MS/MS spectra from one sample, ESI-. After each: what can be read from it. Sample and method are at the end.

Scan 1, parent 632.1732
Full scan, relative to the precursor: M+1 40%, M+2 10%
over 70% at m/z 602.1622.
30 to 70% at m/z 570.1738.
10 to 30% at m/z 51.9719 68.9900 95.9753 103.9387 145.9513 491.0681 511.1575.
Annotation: No confident match or formula. RT 1.7 min. CE 32.5.

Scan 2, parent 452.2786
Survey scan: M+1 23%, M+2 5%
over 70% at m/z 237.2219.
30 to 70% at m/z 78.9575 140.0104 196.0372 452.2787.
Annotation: No annotation. RT 1.9 min. CE 32.5.

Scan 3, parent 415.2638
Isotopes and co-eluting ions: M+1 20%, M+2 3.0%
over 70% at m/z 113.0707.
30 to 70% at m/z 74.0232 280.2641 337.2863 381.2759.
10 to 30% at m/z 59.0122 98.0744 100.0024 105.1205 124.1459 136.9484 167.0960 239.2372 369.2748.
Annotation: Not annotated. RT 2.0 min. CE 32.5.

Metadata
Source: Homo sapiens
Mass spectrometer: Thermo Q Exactive Orbitrap
Study design: Untargeted lipidomics of whole blood from patients with maple syrup urine disease (MSUD), MSUD patients after liver transplantation, and healthy controls. The study asks how blood lipid profiles differ between these groups.
Preparation in this study: 10 uL whole blood extracted with 90 uL cold methanol, vortexed, centrifuged. Reversed-phase C18 (Kinetex), Q Exactive Orbitrap, positive and negative modes, full MS 125-1500 m/z, top 10 data-dependent MS2.
Clinical group: healthy control
Material: whole blood
Extract: methanol
Method: reversed-phase C18, negative mode
Data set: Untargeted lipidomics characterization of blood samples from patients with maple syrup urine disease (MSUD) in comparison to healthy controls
